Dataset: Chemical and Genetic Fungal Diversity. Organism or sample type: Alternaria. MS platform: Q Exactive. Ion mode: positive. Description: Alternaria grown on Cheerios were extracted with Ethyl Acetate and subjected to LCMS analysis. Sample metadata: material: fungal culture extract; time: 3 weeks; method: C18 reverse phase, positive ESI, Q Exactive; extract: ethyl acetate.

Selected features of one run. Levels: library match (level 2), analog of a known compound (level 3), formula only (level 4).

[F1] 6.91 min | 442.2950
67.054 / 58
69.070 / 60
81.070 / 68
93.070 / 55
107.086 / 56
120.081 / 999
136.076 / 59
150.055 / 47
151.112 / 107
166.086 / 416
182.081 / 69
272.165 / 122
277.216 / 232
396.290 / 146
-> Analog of FA 18:3 amide of phenylalanine; mass difference +15.9949, +O. Ion C27H40NO4+, neutral C27H39NO4. Likely change: an extra oxygen (hydroxylated or oxidized form). The formula is firmer than the structure.
Annotated peaks: 396.290 C26H38NO2+ (CH2O2 lost); 277.216 C18H29O2+ (C9H11NO2 lost); 182.081 C9H12NO3+; 166.086 C9H12NO2+; 151.112 C10H15O+; 136.076 C8H10NO+; 120.081 C8H10N+; 107.086 C8H11+; 93.070 C7H9+; 81.070 C6H9+; 69.070 C5H9+; 67.054 C5H7+

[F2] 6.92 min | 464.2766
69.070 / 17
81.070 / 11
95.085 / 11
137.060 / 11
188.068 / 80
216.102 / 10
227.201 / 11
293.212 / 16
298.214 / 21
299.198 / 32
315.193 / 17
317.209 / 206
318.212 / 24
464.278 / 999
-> Ion C27H39NNaO4+, likely [M+Na]+ of C27H39NO4; structure open. Class: Carboxylic acids and derivatives. Another ion of the same compound would help confirm this. Confidence 0.91.
Annotated peaks: 464.278 C27H39NNaO4+ precursor; 317.209 C18H30NaO3+ (C9H9NO lost); 315.193 C18H28NaO3+ (C9H11NO lost); 299.198 C18H28NaO2+ (C9H11NO2 lost); 298.214 C18H29NNaO+ (C9H10O3 lost); 293.212 C18H29O3+ (C9H10NNaO lost); 227.201 C14H27O2+; 216.102 C13H14NO2+; 188.068 C9H11NNaO2+; 137.060 C8H9O2+; 95.085 C7H11+; 81.070 C6H9+; 69.070 C5H9+

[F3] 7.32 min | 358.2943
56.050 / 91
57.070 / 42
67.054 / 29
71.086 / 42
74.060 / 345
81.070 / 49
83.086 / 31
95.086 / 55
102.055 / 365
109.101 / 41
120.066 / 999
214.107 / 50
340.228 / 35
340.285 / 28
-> Neutral formula C20H39NO4 ([M+H]+); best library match Thr-C16:0, SMILES C(CCCCCCCC)CCCCCCC(=O)NC(C(=O)O)C(C)O. Alternative with the same formula: CCCCCCCCCCCCCCCC(=O)NC(CCO)C(=O)O.
Annotated peaks: 340.285 C20H38NO3+ (H2O lost); 120.066 C4H10NO3+; 109.101 C8H13+; 102.055 C4H8NO2+; 95.086 C7H11+; 83.086 C6H11+; 81.070 C6H9+; 74.060 C3H8NO+; 71.086 C5H11+; 67.054 C5H7+; 57.070 C4H9+; 56.050 C3H6N+

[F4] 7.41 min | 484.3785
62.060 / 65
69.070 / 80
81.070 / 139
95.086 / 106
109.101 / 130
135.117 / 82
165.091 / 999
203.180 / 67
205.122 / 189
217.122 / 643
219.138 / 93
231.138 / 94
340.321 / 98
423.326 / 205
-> Best ion formula, uncertain: C31H50NO3+. Confidence 0.67.
Annotated peaks: 423.326 C29H43O2+ (C2H7NO lost); 340.321 C21H42NO2+ (C10H8O lost); 231.138 C15H19O2+; 219.138 C14H19O2+; 217.122 C14H17O2+; 205.122 C13H17O2+; 203.180 C15H23+; 165.091 C10H13O2+; 135.117 C10H15+; 109.101 C8H13+; 95.086 C7H11+; 81.070 C6H9+; 69.070 C5H9+; 62.060 C2H8NO+

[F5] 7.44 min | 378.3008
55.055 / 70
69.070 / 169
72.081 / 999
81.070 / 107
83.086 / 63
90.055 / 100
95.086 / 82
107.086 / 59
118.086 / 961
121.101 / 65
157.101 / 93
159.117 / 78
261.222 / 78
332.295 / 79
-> The ion is C23H40NO3+. Confidence 1.00.
Annotated peaks: 332.295 C22H38NO+ (CH2O2 lost); 261.222 C18H29O+ (C5H11NO2 lost); 159.117 C12H15+; 157.101 C12H13+; 118.086 C5H12NO2+; 107.086 C8H11+; 95.086 C7H11+; 90.055 C3H8NO2+; 83.086 C6H11+; 81.070 C6H9+; 72.081 C4H10N+; 69.070 C5H9+; 55.055 C4H7+

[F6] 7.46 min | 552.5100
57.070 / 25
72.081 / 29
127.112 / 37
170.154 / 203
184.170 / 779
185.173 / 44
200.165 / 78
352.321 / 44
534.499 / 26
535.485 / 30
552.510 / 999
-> Ion C33H66N3O3+, likely [M+H]+ of C33H65N3O3; structure open. Confidence 0.73.
Annotated peaks: 552.510 C33H66N3O3+ precursor; 352.321 C22H42NO2+; 200.165 C11H22NO2+; 184.170 C11H22NO+; 170.154 C10H20NO+; 127.112 C8H15O+

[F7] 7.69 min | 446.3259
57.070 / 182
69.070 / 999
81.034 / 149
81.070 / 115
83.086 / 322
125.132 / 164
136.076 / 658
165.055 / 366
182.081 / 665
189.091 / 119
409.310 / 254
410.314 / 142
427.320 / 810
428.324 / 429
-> The ion is C27H44NO4+. Confidence 0.99.
Annotated peaks: 189.091 C12H13O2+; 182.081 C9H12NO3+; 165.055 C9H9O3+; 136.076 C8H10NO+; 125.132 C9H17+; 83.086 C6H11+; 81.070 C6H9+; 81.034 C5H5O+; 69.070 C5H9+; 57.070 C4H9+

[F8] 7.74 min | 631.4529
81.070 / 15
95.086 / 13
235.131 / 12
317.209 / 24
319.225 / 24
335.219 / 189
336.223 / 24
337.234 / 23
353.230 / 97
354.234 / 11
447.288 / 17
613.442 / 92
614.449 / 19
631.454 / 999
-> Ion C36H64NaO7+, likely [M+Na]+ of C36H64O7; structure open. Confidence 0.91.
Annotated peaks: 631.454 C36H64NaO7+ precursor; 613.442 C36H62NaO6+ (H2O lost); 353.230 C18H34NaO5+; 337.234 C18H34NaO4+; 335.219 C18H32NaO4+; 319.225 C18H32NaO3+; 317.209 C18H30NaO3+; 235.131 C12H20NaO3+; 95.086 C7H11+; 81.070 C6H9+

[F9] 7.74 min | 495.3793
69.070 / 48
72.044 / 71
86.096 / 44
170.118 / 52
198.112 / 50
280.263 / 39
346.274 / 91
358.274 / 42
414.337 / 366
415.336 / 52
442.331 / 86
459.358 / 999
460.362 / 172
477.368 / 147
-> The ion is C28H51N2O5+. Confidence 0.99.
Annotated peaks: 477.368 C28H49N2O4+ (H2O lost); 459.358 C28H47N2O3+ (2 H2O lost); 442.331 C28H44NO3+ (2 H2O + NH3 lost); 414.337 C27H44NO2+ (CH7NO3 lost); 346.274 C22H36NO2+ (C6H15NO3 lost); 198.112 C10H16NO3+; 170.118 C9H16NO2+; 86.096 C5H12N+; 72.044 C3H6NO+; 69.070 C5H9+

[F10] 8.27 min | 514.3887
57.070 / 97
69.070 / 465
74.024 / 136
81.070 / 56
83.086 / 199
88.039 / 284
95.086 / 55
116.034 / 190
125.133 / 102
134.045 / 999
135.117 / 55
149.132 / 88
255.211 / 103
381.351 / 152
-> The ion is C32H52NO4+. Confidence 0.94.
Annotated peaks: 381.351 C28H45+ (C4H7NO4 lost); 255.211 C19H27+; 149.132 C11H17+; 135.117 C10H15+; 134.045 C4H8NO4+; 125.133 C9H17+; 116.034 C4H6NO3+; 95.086 C7H11+; 88.039 C3H6NO2+; 83.086 C6H11+; 81.070 C6H9+; 74.024 C2H4NO2+; 69.070 C5H9+; 57.070 C4H9+

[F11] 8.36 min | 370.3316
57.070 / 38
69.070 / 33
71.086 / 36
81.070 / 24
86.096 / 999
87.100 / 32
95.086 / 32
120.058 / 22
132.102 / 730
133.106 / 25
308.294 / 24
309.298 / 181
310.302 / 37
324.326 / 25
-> Ion C22H44NO3+, likely [M+H]+ of C22H43NO3; structure open. Confidence 0.98.
Annotated peaks: 132.102 C6H14NO2+; 86.096 C5H12N+
Chance of each structure for C22H43NO3 [M+H]+: Leu-C16:0, CCCCCCCCCCCCCCCC(=O)NC(CC(C)C)C(=O)O, p=30%; N-Palmitoyl isoleucine, CCCCCCCCCCCCCCCC(=O)NC(C(=O)O)C(C)CC, p=9%; not listed, p=61%

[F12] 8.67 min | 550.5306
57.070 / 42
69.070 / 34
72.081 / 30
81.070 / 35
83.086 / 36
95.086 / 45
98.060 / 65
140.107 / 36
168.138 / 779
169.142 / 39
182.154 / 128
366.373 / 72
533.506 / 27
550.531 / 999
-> Ion C34H68N3O2+, likely [M+H]+ of C34H67N3O2; structure open. Confidence 0.81.
Annotated peaks: 550.531 C34H68N3O2+ precursor; 366.373 C24H48NO+ (C10H20N2O lost); 182.154 C11H20NO+; 168.138 C10H18NO+; 140.107 C8H14NO+; 98.060 C5H8NO+; 95.086 C7H11+; 83.086 C6H11+; 81.070 C6H9+; 69.070 C5H9+; 57.070 C4H9+

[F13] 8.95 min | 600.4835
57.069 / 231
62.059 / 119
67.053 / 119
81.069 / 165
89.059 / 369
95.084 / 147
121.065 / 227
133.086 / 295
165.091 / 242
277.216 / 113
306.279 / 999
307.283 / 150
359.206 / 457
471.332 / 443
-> The ion is C34H66NO7+. Confidence 0.96.
Annotated peaks: 471.332 C26H47O7+ (C8H19N lost); 359.206 C18H31O7+; 306.279 C20H36NO+; 277.216 C18H29O2+; 165.091 C10H13O2+; 121.065 C8H9O+; 67.053 C5H7+; 57.069 C4H9+

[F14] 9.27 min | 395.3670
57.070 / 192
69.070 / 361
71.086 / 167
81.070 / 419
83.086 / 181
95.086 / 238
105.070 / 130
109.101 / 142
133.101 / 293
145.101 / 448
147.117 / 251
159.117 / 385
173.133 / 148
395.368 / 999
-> The ion is C29H47+. Class: Steroids and steroid derivatives. Confidence 0.99.
Annotated peaks: 395.368 C29H47+ precursor; 173.133 C13H17+; 159.117 C12H15+; 147.117 C11H15+; 145.101 C11H13+; 133.101 C10H13+; 109.101 C8H13+; 105.070 C8H9+; 95.086 C7H11+; 83.086 C6H11+; 81.070 C6H9+; 71.086 C5H11+; 69.070 C5H9+; 57.070 C4H9+

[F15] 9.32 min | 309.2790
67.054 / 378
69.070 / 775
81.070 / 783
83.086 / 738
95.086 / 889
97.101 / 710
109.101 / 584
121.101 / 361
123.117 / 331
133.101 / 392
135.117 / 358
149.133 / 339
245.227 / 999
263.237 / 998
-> [M+H]+ of FA 18:2 ethyl ester, C20H36O2; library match, given at the level the spectrum supports.
Annotated peaks: 263.237 C18H31O+ (C2H6O lost); 245.227 C18H29+ (C2H8O2 lost); 149.133 C11H17+ (C9H20O2 lost); 135.117 C10H15+ (C10H22O2 lost); 133.101 C10H13+ (C10H24O2 lost); 123.117 C9H15+ (C11H22O2 lost); 109.101 C8H13+; 97.101 C7H13+; 95.086 C7H11+; 83.086 C6H11+; 81.070 C6H9+

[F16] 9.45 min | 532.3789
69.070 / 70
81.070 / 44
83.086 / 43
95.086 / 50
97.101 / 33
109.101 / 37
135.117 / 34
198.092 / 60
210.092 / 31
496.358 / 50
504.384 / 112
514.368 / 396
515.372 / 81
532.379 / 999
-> Best ion formula, uncertain: C35H50NO3+. Confidence 0.77.
Annotated peaks: 532.379 C35H50NO3+ precursor; 514.368 C35H48NO2+ (H2O lost); 504.384 C34H50NO2+ (CO lost); 496.358 C35H46NO+ (2 H2O lost); 210.092 C14H12NO+; 198.092 C13H12NO+; 135.117 C10H15+; 109.101 C8H13+; 97.101 C7H13+; 95.086 C7H11+; 83.086 C6H11+; 81.070 C6H9+; 69.070 C5H9+

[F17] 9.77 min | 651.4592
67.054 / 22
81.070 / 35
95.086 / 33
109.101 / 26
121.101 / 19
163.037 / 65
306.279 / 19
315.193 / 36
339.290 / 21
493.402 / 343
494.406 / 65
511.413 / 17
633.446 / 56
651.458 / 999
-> The ion is C39H64NaO6+. Another ion of the same compound would help confirm this. Confidence 0.93.
Annotated peaks: 651.458 C39H64NaO6+ precursor; 511.413 C32H56NaO3+ (C7H8O3 lost); 493.402 C32H54NaO2+ (C7H10O4 lost); 339.290 C21H39O3+; 315.193 C18H28NaO3+; 163.037 C7H8NaO3+; 109.101 C8H13+; 95.086 C7H11+; 81.070 C6H9+; 67.054 C5H7+

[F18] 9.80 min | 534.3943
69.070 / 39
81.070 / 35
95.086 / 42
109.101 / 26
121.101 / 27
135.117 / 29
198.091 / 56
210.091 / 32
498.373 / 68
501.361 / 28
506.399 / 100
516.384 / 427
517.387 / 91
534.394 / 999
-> The ion is C35H52NO3+. Confidence 0.93.
Annotated peaks: 534.394 C35H52NO3+ precursor; 516.384 C35H50NO2+ (H2O lost); 506.399 C34H52NO2+ (CO lost); 498.373 C35H48NO+ (2 H2O lost); 210.091 C14H12NO+; 198.091 C13H12NO+; 135.117 C10H15+; 109.101 C8H13+; 95.086 C7H11+; 81.070 C6H9+; 69.070 C5H9+

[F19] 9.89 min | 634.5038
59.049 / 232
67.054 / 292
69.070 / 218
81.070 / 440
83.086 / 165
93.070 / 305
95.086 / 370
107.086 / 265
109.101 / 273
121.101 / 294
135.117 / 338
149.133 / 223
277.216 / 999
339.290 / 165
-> Ion C38H68NO6+, likely [M+NH4]+ of C38H64O6; structure open. Confidence 0.95.
Annotated peaks: 339.290 C21H39O3+; 277.216 C18H29O2+; 149.133 C11H17+; 135.117 C10H15+; 109.101 C8H13+; 107.086 C8H11+; 95.086 C7H11+; 93.070 C7H9+; 83.086 C6H11+; 81.070 C6H9+; 69.070 C5H9+; 67.054 C5H7+; 59.049 C3H7O+

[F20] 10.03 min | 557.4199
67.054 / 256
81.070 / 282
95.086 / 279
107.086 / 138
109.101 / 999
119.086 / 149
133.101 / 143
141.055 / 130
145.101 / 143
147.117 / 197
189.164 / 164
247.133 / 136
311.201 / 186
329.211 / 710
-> Best ion formula, uncertain: C35H57O5+. Confidence 0.77.
Annotated peaks: 329.211 C21H29O3+; 311.201 C21H27O2+; 247.133 C15H19O3+; 189.164 C14H21+; 147.117 C11H15+; 145.101 C11H13+; 141.055 C7H9O3+; 133.101 C10H13+; 119.086 C9H11+; 109.101 C8H13+; 107.086 C8H11+; 95.086 C7H11+; 81.070 C6H9+; 67.054 C5H7+

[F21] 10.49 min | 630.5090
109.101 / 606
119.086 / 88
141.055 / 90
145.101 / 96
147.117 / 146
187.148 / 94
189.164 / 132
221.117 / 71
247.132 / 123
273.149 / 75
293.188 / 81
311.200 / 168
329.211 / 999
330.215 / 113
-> Ion C39H68NO5+, likely [M+NH4]+ of C39H64O5; structure open. Confidence 0.81.
Annotated peaks: 329.211 C21H29O3+; 311.200 C21H27O2+; 273.149 C17H21O3+; 247.132 C15H19O3+; 221.117 C13H17O3+; 189.164 C14H21+; 187.148 C14H19+; 147.117 C11H15+; 145.101 C11H13+; 141.055 C7H9O3+; 119.086 C9H11+; 109.101 C8H13+

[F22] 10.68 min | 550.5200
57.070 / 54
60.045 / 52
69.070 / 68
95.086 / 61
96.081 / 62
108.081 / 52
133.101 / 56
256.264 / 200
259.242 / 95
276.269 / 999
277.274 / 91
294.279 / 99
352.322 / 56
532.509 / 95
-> Lipid Cer 35:2;O2 (C35H67NO3, [M+H]+); chains and positions are not fixed. Confidence 0.93.
Annotated peaks: 532.509 C35H66NO2+ (H2O lost); 352.322 C22H42NO2+ (C13H26O lost); 294.279 C19H36NO+; 276.269 C19H34N+; 259.242 C19H31+; 256.264 C16H34NO+; 133.101 C10H13+; 108.081 C7H10N+; 96.081 C6H10N+; 95.086 C7H11+; 69.070 C5H9+; 60.045 C2H6NO+; 57.070 C4H9+

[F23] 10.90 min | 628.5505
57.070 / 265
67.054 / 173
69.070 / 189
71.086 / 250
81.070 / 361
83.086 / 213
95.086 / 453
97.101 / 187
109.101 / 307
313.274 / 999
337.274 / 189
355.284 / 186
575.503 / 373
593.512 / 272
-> The ion is C37H74NO6+. Confidence 1.00.
Annotated peaks: 593.512 C37H69O5+ (H2O + NH3 lost); 575.503 C37H67O4+ (2 H2O + NH3 lost); 355.284 C21H39O4+; 337.274 C21H37O3+; 313.274 C19H37O3+; 109.101 C8H13+; 97.101 C7H13+; 95.086 C7H11+; 83.086 C6H11+; 81.070 C6H9+; 71.086 C5H11+; 69.070 C5H9+; 67.054 C5H7+; 57.070 C4H9+
